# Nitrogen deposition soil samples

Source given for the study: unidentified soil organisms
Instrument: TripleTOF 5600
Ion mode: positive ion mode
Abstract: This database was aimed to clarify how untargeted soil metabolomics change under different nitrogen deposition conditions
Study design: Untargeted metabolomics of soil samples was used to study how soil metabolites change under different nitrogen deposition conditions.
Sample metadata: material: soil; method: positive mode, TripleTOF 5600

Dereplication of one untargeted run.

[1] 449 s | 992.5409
intense: 417.3377 [C27H45O3+]
moderate: 211.0597 [C10H11O5+]	229.0688 [C10H13O6+]	259.0793 [C11H15O7+]	265.0914 [C10H17O8+]	273.2250	295.1020 [C11H19O9+]	399.3290 [C27H43O2+]	427.1476	579.4040	711.4263 [C38H63O12+]	843.4825	975.5350	992.5339 [C48H82NO20+ (precursor)]
faint: 247.0807 [C10H15O7+]	255.2091 [C19H27+]	294.1792	579.3793 [C29H55O11+]
Call: The ion is C48H82NO20+. Confidence 1.00.

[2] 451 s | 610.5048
intense: 279.2303 [C18H31O2+]	297.2411 [C18H33O3+]
faint: 95.0863 [C7H11+]	109.1010 [C8H13+]	123.1212	209.1441	261.2192 [C18H29O+]	280.2648	296.2599 [C18H34NO2+]	298.2730 [C18H36NO2+]	356.0721
Call: C36H68NO6+; most likely C18H32O3 as [2M+NH4]+. No structure assigned. Another ion of the same compound would help confirm this. Confidence 0.90.

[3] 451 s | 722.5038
intense: 722.5020 [C37H72NO12+ (precursor)]
moderate: 291.2333 [C19H31O2+]	705.4800 [C37H69O12+ (NH3 lost)]
faint: 45.0374	71.0883	85.1028 [C6H13+]	87.0425 [C4H7O2+]	89.0593 [C4H9O2+]	121.0628	131.0697 [C6H11O3+]	133.0849 [C6H13O3+]	149.0973 [C10H13O+]	165.0945	175.0973 [C8H15O4+]	177.1163	177.1215	193.1239 [C12H17O2+]	209.1125	211.1353	247.2030	255.1522	273.2232 [C19H29O+]	279.1628	279.2312 [C18H31O2+]	289.2520 [C20H33O+]	291.2079	317.2414	335.2534	336.2919 [C21H38NO2+]	425.2191	425.3342	579.3226	610.3382	661.4551 [C35H65O11+ (C2H7NO lost)]	705.4542	705.5242
Call: C37H72NO12+; most likely C37H68O12 as [M+NH4]+. No structure assigned. Confidence 0.94.
Ranked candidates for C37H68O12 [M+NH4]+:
  CCCCCCCCCc1ccc(OCCOCCOCCOCCOCCOCCOCCOCCOCCOCCOCCO)cc1: 44%
  CCCCCCC(C)(C)c1ccc(OCCOCCOCCOCCOCCOCCOCCOCCOCCOCCOCCO)cc1: 7%
  other: 49%

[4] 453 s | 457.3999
intense: 457.3986 [C26H53N2O4+ (precursor)]
moderate: 116.0707 [C5H10NO2+]	285.2430 [C17H33O3+]	398.3231 [C23H44NO4+ (C3H9N lost)]
faint: 57.0692 [C4H9+]	67.0549 [C5H7+]	70.0671	71.0518	81.0718	83.0871 [C6H11+]	107.0881	112.0759 [C6H10NO+]	119.0830 [C4H11N2O2+]	158.0771	380.3144 [C23H42NO3+ (C3H11NO lost)]	439.3136	439.3499
Call: The ion is C26H53N2O4+. Confidence 0.99.

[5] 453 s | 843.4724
intense: 399.3300 [C27H43O2+]	417.3347 [C27H45O3+]
moderate: 255.2110 [C19H27+]	273.2210 [C19H29O+]	295.0993 [C18H15O4+]	579.3930 [C33H55O8+]	711.4078 [C41H59O10+]	711.4365 [C38H63O12+]
faint: 85.0289 [C4H5O2+]	97.0296 [C5H5O2+]	115.0406 [C5H7O3+]	127.0405	133.0495 [C5H9O4+]	145.0532	163.0600 [C6H11O5+]	211.0631	229.0721 [C10H13O6+]	241.0799	259.0824 [C11H15O7+]	265.0942 [C10H17O8+]	277.0889	285.2489	381.3149 [C27H41O+]	418.3362	435.2827	549.3625	579.3614	699.3373
Call: C43H71O16+; most likely C43H70O16 as [M+H]+. No structure assigned. Confidence 0.92.
Ranked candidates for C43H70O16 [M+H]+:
  CC1CCC2(OC1)OC1CC3C4CCC5CC(OC6OC(COC7OCC(O)C(O)C7O)C(OC7OCC(O)C(O)C7O)C(O)C6O)CCC5(C)C4CCC3(C)C1C2C: 13%
  other: 87%

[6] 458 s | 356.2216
intense: 200.0712 [C12H10NO2+]	356.2215 [C22H30NO3+ (precursor)]
moderate: 242.1180 [C15H16NO2+]
faint: 130.0678	188.0731	214.0841	228.0967	244.1036	268.1324 [C17H18NO2+ (C5H12O lost)]	338.2202
Call: The ion is C22H30NO3+. Confidence 1.00.

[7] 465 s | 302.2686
intense: 253.2163 [C16H29O2+ (CH7NO lost)]
moderate: 57.0749	69.0721	81.0707 [C6H9+]	83.0870 [C6H11+]	85.0646 [C5H9O+]	95.0861 [C7H11+]	97.1004 [C7H13+]	99.0809 [C6H11O+]	107.0886	111.1148	113.0960 [C7H13O+]	125.1325 [C9H17+]	135.1169 [C10H15+]	217.1956 [C16H25+ (CH11NO3 lost)]	225.2157
faint: 55.0572	57.0710 [C4H9+]	67.0567	87.0827	91.0522	93.0702 [C7H9+]	109.1054	119.0852 [C9H11+]	125.0973 [C8H13O+]	137.1326 [C10H17+]	151.1091	157.1241 [C9H17O2+]	161.1320	165.1250	175.1481	235.2069 [C16H27O+ (CH9NO2 lost)]
Call: C17H36NO3+; most likely C17H32O3 as [M+NH4]+. No structure assigned. Likely class: Fatty Acyls. Confidence 0.93.
Ranked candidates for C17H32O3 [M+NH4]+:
  methyl 12-oxohexadecanoate, CCCCC(=O)CCCCCCCCCCC(=O)OC: 27%
  other: 73%

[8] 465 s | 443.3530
intense: 189.1606	425.3408 [C29H45O2+ (H2O lost)]	443.3525 [C29H47O3+ (precursor)]
moderate: 69.0716 [C5H9+]	81.0698 [C6H9+]	81.0787	83.0882	93.0734	95.0866 [C7H11+]	97.1012 [C7H13+]	107.0849 [C8H11+]	109.1038	119.0832	133.0972	135.1156 [C10H15+]	147.1167 [C11H15+]	161.1316 [C12H17+]	177.1634 [C13H21+]	185.1329 [C14H17+]	191.1815 [C14H23+]	203.1748	425.3029
faint: 55.0549	123.1178 [C9H15+]	131.0899	217.1932 [C16H25+]
Call: The ion is C29H47O3+. Confidence 0.98.
